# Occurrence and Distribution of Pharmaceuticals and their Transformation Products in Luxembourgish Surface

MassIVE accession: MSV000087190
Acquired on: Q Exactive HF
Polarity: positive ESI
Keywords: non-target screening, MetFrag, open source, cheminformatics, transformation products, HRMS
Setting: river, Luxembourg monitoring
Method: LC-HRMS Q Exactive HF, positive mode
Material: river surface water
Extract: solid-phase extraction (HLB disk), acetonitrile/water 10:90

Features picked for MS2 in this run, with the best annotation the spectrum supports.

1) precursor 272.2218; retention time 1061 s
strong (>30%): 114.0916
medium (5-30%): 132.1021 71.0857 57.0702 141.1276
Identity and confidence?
C15H30NO3+; most likely C15H29NO3 as [M+H]+. No structure assigned. Likely class: Fatty Acyls.
Ranked candidates for C15H29NO3 [M+H]+: 6-(7-methyloctanoylamino)hexanoic acid, CC(C)CCCCCC(=O)NCCCCCC(=O)O: 0.10 | none of these: 0.90
Peak assignments: m/z 57.0702 C4H9+ | m/z 71.0857 C5H11+ | m/z 114.0916 C6H12NO+ | m/z 132.1021 C6H14NO2+ | m/z 141.1276 C9H17O+

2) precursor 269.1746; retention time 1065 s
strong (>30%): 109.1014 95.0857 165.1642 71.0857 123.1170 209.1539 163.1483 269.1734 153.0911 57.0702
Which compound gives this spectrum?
Ion formula C15H25O4+; adduct and structure open.
Peak assignments: m/z 57.0702 C4H9+ | m/z 71.0857 C5H11+ | m/z 95.0857 C7H11+ | m/z 109.1014 C8H13+ | m/z 123.1170 C9H15+ | m/z 153.0911 C9H13O2+ | m/z 163.1483 C12H19+ | m/z 165.1642 C12H21+ | m/z 209.1539 C13H21O2+ loss of C2H4O2 | m/z 269.1734 C15H25O4+ (precursor)

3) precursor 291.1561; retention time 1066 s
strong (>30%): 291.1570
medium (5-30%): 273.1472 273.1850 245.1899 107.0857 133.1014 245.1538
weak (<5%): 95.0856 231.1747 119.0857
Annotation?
Ion formula C15H24NaO4+; adduct and structure open. Another ion of the same compound would help confirm this.
Peak assignments: m/z 95.0856 C7H11+ | m/z 107.0857 C8H11+ | m/z 119.0857 C9H11+ | m/z 133.1014 C10H13+ | m/z 273.1472 C15H22NaO3+ loss of H2O | m/z 291.1570 C15H24NaO4+ (precursor)

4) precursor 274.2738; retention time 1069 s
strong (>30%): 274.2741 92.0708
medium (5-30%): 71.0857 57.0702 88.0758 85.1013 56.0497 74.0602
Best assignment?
C16H36NO2+; most likely C16H35NO2 as [M+H]+. No structure assigned.
Peak assignments: m/z 56.0497 C3H6N+ | m/z 57.0702 C4H9+ | m/z 71.0857 C5H11+ | m/z 74.0602 C3H8NO+ | m/z 85.1013 C6H13+ | m/z 88.0758 C4H10NO+ | m/z 92.0708 C3H10NO2+ | m/z 274.2741 C16H36NO2+ (precursor)

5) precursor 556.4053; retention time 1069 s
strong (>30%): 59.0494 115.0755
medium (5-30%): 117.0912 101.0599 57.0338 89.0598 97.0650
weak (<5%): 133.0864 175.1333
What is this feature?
C27H58NO10+; most likely C27H54O10 as [M+NH4]+. No structure assigned. Likely class: Organooxygen compounds.
Ranked candidates for C27H54O10 [M+NH4]+: CC(O)COC(C)COC(C)COC(C)COC(C)COC(C)COC(C)COC(C)COCC1CO1 (in silico): 0.11 | CC(CO)OCC(C)OCC(C)OCC(C)OCC(C)OCC(C)OCC(C)OCC(C)OCC1CO1 (in silico): 0.03 | none of these: 0.86
Peak assignments: m/z 57.0338 C3H5O+ | m/z 59.0494 C3H7O+ | m/z 89.0598 C4H9O2+ | m/z 97.0650 C6H9O+ | m/z 101.0599 C5H9O2+ | m/z 115.0755 C6H11O2+ | m/z 117.0912 C6H13O2+ | m/z 133.0864 C6H13O3+ | m/z 175.1333 C9H19O3+

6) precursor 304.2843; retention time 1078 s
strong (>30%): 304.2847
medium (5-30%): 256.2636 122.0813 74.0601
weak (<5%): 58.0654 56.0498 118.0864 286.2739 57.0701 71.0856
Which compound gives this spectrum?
Ion formula C17H38NO3+; adduct and structure open. Likely class: Organonitrogen compounds.
Peak assignments: m/z 56.0498 C3H6N+ | m/z 57.0701 C4H9+ | m/z 58.0654 C3H8N+ | m/z 71.0856 C5H11+ | m/z 74.0601 C3H8NO+ | m/z 118.0864 C5H12NO2+ | m/z 122.0813 C4H12NO3+ | m/z 256.2636 C16H34NO+ loss of CH4O2 | m/z 286.2739 C17H36NO2+ loss of H2O | m/z 304.2847 C17H38NO3+ (precursor)

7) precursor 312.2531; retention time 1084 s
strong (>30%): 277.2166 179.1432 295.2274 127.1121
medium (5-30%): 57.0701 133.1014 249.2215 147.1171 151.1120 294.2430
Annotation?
Ion formula C18H34NO3+; adduct and structure open.
Peak assignments: m/z 57.0701 C4H9+ | m/z 127.1121 C8H15O+ | m/z 133.1014 C10H13+ | m/z 147.1171 C11H15+ | m/z 151.1120 C10H15O+ | m/z 179.1432 C12H19O+ | m/z 249.2215 C17H29O+ loss of CH5NO2 | m/z 277.2166 C18H29O2+ loss of H2O + NH3 | m/z 294.2430 C18H32NO2+ loss of H2O | m/z 295.2274 C18H31O3+ loss of NH3

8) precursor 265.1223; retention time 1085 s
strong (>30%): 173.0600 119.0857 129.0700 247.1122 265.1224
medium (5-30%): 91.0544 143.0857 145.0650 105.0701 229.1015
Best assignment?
Ion formula C18H17O2+; adduct and structure open.
Peak assignments: m/z 91.0544 C7H7+ | m/z 105.0701 C8H9+ | m/z 119.0857 C9H11+ | m/z 129.0700 C10H9+ | m/z 143.0857 C11H11+ | m/z 145.0650 C10H9O+ | m/z 173.0600 C11H9O2+ loss of C7H8 | m/z 229.1015 C18H13+ loss of 2 H2O | m/z 247.1122 C18H15O+ loss of H2O | m/z 265.1224 C18H17O2+ (precursor)

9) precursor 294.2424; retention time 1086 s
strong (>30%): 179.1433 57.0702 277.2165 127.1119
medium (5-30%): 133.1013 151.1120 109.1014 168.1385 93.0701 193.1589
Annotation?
Ion formula C18H32NO2+; adduct and structure open.
Peak assignments: m/z 57.0702 C4H9+ | m/z 93.0701 C7H9+ | m/z 109.1014 C8H13+ | m/z 127.1119 C8H15O+ | m/z 133.1013 C10H13+ | m/z 151.1120 C10H15O+ | m/z 168.1385 C10H18NO+ | m/z 179.1433 C12H19O+ | m/z 193.1589 C13H21O+ | m/z 277.2165 C18H29O2+ loss of NH3

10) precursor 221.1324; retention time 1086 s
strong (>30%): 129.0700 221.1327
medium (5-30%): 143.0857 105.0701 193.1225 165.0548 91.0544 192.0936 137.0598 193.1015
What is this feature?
Ion formula C17H17+; adduct and structure open.
Peak assignments: m/z 91.0544 C7H7+ | m/z 105.0701 C8H9+ | m/z 129.0700 C10H9+ loss of C7H8 | m/z 143.0857 C11H11+ loss of C6H6 | m/z 193.1015 C15H13+ loss of C2H4 | m/z 221.1327 C17H17+ (precursor)

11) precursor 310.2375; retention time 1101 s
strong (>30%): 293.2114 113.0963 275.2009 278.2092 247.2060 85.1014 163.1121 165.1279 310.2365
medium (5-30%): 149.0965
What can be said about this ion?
Ion formula C18H32NO3+; adduct and structure open.
Peak assignments: m/z 85.1014 C6H13+ | m/z 113.0963 C7H13O+ | m/z 149.0965 C10H13O+ | m/z 163.1121 C11H15O+ | m/z 165.1279 C11H17O+ | m/z 247.2060 C17H27O+ loss of CH5NO2 | m/z 275.2009 C18H27O2+ loss of H2O + NH3 | m/z 293.2114 C18H29O3+ loss of NH3 | m/z 310.2365 C18H32NO3+ (precursor)

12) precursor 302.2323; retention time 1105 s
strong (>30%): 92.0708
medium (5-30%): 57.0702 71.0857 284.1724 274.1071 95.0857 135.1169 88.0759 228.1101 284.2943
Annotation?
Ion formula C16H32NO4+; adduct and structure open.
Peak assignments: m/z 57.0702 C4H9+ | m/z 71.0857 C5H11+ | m/z 88.0759 C4H10NO+ | m/z 92.0708 C3H10NO2+ | m/z 95.0857 C7H11+ | m/z 135.1169 C10H15+

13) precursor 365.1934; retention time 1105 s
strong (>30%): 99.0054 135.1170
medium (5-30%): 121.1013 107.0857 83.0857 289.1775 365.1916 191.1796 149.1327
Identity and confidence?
C18H30NaO6+; most likely C18H30O6 as [M+Na]+. No structure assigned.
Peak assignments: m/z 83.0857 C6H11+ | m/z 99.0054 C2H4NaO3+ | m/z 107.0857 C8H11+ | m/z 121.1013 C9H13+ | m/z 135.1170 C10H15+ | m/z 149.1327 C11H17+ | m/z 191.1796 C14H23+ | m/z 289.1775 C16H26NaO3+ loss of C2H4O3 | m/z 365.1916 C18H30NaO6+ (precursor)

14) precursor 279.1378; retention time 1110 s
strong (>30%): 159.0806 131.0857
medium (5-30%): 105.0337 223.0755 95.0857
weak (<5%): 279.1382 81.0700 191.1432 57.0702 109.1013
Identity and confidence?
Ion formula C19H19O2+; adduct and structure open.
Peak assignments: m/z 57.0702 C4H9+ | m/z 81.0700 C6H9+ | m/z 95.0857 C7H11+ | m/z 105.0337 C7H5O+ | m/z 109.1013 C8H13+ | m/z 131.0857 C10H11+ | m/z 159.0806 C11H11O+ | m/z 223.0755 C15H11O2+ loss of C4H8 | m/z 279.1382 C19H19O2+ (precursor)

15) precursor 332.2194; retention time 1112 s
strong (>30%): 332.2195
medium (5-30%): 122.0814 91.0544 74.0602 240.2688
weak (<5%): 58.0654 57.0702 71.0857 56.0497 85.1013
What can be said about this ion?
Ion formula C18H31NNaO3+; adduct and structure open. Another ion of the same compound would help confirm this.
Peak assignments: m/z 56.0497 C3H6N+ | m/z 57.0702 C4H9+ | m/z 58.0654 C3H8N+ | m/z 71.0857 C5H11+ | m/z 74.0602 C3H8NO+ | m/z 85.1013 C6H13+ | m/z 91.0544 C7H7+ | m/z 122.0814 C4H12NO3+ | m/z 332.2195 C18H31NNaO3+ (precursor)

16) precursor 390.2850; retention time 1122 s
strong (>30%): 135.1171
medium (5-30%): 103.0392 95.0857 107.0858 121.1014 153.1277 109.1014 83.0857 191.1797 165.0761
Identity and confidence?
C20H40NO6+; most likely C20H36O6 as [M+NH4]+. No structure assigned.
Peak assignments: m/z 83.0857 C6H11+ | m/z 95.0857 C7H11+ | m/z 103.0392 C4H7O3+ | m/z 107.0858 C8H11+ | m/z 109.1014 C8H13+ | m/z 121.1014 C9H13+ | m/z 135.1171 C10H15+ | m/z 153.1277 C10H17O+ | m/z 165.0761 C6H13O5+ | m/z 191.1797 C14H23+

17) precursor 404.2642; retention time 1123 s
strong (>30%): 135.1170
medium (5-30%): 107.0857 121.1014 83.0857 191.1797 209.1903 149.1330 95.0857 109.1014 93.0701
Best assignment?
C20H38NO7+; most likely C20H34O7 as [M+NH4]+. No structure assigned.
Peak assignments: m/z 83.0857 C6H11+ | m/z 93.0701 C7H9+ | m/z 95.0857 C7H11+ | m/z 107.0857 C8H11+ | m/z 109.1014 C8H13+ | m/z 121.1014 C9H13+ | m/z 135.1170 C10H15+ | m/z 149.1330 C11H17+ | m/z 191.1797 C14H23+ | m/z 209.1903 C14H25O+

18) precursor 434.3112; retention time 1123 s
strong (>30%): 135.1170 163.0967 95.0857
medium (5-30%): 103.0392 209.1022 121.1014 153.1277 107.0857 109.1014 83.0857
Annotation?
C22H44NO7+; most likely C22H40O7 as [M+NH4]+. No structure assigned.
Peak assignments: m/z 83.0857 C6H11+ | m/z 95.0857 C7H11+ | m/z 103.0392 C4H7O3+ | m/z 107.0857 C8H11+ | m/z 109.1014 C8H13+ | m/z 121.1014 C9H13+ | m/z 135.1170 C10H15+ | m/z 153.1277 C10H17O+ | m/z 163.0967 C7H15O4+ | m/z 209.1022 C8H17O6+

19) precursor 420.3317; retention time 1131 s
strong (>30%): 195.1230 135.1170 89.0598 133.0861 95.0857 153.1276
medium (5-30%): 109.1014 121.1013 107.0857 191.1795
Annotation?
C22H46NO6+; most likely C22H42O6 as [M+NH4]+. No structure assigned.
Peak assignments: m/z 95.0857 C7H11+ | m/z 107.0857 C8H11+ | m/z 109.1014 C8H13+ | m/z 121.1013 C9H13+ | m/z 135.1170 C10H15+ | m/z 153.1276 C10H17O+ | m/z 191.1795 C14H23+ | m/z 195.1230 C8H19O5+

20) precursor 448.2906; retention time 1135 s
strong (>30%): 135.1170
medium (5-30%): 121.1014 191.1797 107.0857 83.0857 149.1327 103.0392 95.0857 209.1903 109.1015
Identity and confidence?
C22H42NO8+; most likely C22H38O8 as [M+NH4]+. No structure assigned.
Peak assignments: m/z 83.0857 C6H11+ | m/z 95.0857 C7H11+ | m/z 103.0392 C4H7O3+ | m/z 107.0857 C8H11+ | m/z 109.1015 C8H13+ | m/z 121.1014 C9H13+ | m/z 135.1170 C10H15+ | m/z 149.1327 C11H17+ | m/z 191.1797 C14H23+ | m/z 209.1903 C14H25O+

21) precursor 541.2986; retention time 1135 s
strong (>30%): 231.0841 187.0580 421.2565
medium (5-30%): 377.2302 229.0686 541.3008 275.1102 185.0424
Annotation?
C26H46NaO10+; most likely C26H46O10 as [M+Na]+. No structure assigned. Another ion of the same compound would help confirm this.
Peak assignments: m/z 185.0424 C6H10NaO5+ | m/z 187.0580 C6H12NaO5+ | m/z 229.0686 C8H14NaO6+ | m/z 231.0841 C8H16NaO6+ | m/z 275.1102 C10H20NaO7+ | m/z 377.2302 C20H34NaO5+ | m/z 421.2565 C22H38NaO6+ | m/z 541.3008 C26H46NaO10+ (precursor)

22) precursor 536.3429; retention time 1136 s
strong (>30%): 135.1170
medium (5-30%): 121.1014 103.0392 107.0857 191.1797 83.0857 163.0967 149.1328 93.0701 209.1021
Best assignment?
C26H50NO10+; most likely C26H46O10 as [M+NH4]+. No structure assigned. Likely class: Carboxylic acids and derivatives.
Peak assignments: m/z 83.0857 C6H11+ | m/z 93.0701 C7H9+ | m/z 103.0392 C4H7O3+ | m/z 107.0857 C8H11+ | m/z 121.1014 C9H13+ | m/z 135.1170 C10H15+ | m/z 149.1328 C11H17+ | m/z 163.0967 C7H15O4+ | m/z 191.1797 C14H23+ | m/z 209.1021 C8H17O6+

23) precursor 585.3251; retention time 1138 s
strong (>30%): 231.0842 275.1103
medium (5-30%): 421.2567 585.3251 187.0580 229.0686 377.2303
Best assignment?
C28H50NaO11+; most likely C28H50O11 as [M+Na]+. No structure assigned. Likely class: Carboxylic acids and derivatives. Another ion of the same compound would help confirm this.
Peak assignments: m/z 187.0580 C6H12NaO5+ | m/z 229.0686 C8H14NaO6+ | m/z 231.0842 C8H16NaO6+ | m/z 275.1103 C10H20NaO7+ | m/z 377.2303 C20H34NaO5+ | m/z 421.2567 C22H38NaO6+ | m/z 585.3251 C28H50NaO11+ (precursor)

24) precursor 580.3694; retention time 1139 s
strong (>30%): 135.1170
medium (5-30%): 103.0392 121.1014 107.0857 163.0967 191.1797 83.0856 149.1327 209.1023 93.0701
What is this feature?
C28H54NO11+; most likely C28H50O11 as [M+NH4]+. No structure assigned. Likely class: Carboxylic acids and derivatives.
Peak assignments: m/z 83.0856 C6H11+ | m/z 93.0701 C7H9+ | m/z 103.0392 C4H7O3+ | m/z 107.0857 C8H11+ | m/z 121.1014 C9H13+ | m/z 135.1170 C10H15+ | m/z 149.1327 C11H17+ | m/z 163.0967 C7H15O4+ | m/z 191.1797 C14H23+ | m/z 209.1023 C8H17O6+

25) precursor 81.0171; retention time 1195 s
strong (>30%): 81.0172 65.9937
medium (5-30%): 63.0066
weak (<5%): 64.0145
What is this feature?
No annotation.

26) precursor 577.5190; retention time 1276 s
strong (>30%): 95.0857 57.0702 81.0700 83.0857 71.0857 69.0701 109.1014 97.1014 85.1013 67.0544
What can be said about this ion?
Ion formula C37H69O4+; adduct and structure open. Likely class: Glycerolipids.
Peak assignments: m/z 57.0702 C4H9+ | m/z 67.0544 C5H7+ | m/z 69.0701 C5H9+ | m/z 71.0857 C5H11+ | m/z 81.0700 C6H9+ | m/z 83.0857 C6H11+ | m/z 85.1013 C6H13+ | m/z 95.0857 C7H11+ | m/z 97.1014 C7H13+ | m/z 109.1014 C8H13+

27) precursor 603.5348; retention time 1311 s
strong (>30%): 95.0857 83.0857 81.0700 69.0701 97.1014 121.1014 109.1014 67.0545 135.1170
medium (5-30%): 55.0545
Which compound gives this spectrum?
Ion formula C39H71O4+; adduct and structure open. Likely class: Glycerolipids.
Peak assignments: m/z 55.0545 C4H7+ | m/z 67.0545 C5H7+ | m/z 69.0701 C5H9+ | m/z 81.0700 C6H9+ | m/z 83.0857 C6H11+ | m/z 95.0857 C7H11+ | m/z 97.1014 C7H13+ | m/z 109.1014 C8H13+ | m/z 121.1014 C9H13+ | m/z 135.1170 C10H15+

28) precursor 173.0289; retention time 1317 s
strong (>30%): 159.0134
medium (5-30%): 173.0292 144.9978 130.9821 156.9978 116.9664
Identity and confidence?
Unassigned.

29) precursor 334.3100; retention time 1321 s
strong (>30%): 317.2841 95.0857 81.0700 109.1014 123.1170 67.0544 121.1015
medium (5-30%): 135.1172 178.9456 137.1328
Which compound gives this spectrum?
Ion formula C22H40NO+; adduct and structure open.
Peak assignments: m/z 67.0544 C5H7+ | m/z 81.0700 C6H9+ | m/z 95.0857 C7H11+ | m/z 109.1014 C8H13+ | m/z 121.1015 C9H13+ | m/z 123.1170 C9H15+ | m/z 135.1172 C10H15+ | m/z 137.1328 C10H17+ | m/z 317.2841 C22H37O+ loss of NH3

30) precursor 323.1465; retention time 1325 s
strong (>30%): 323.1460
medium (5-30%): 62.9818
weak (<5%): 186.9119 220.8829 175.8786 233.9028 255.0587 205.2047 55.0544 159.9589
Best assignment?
Unassigned.
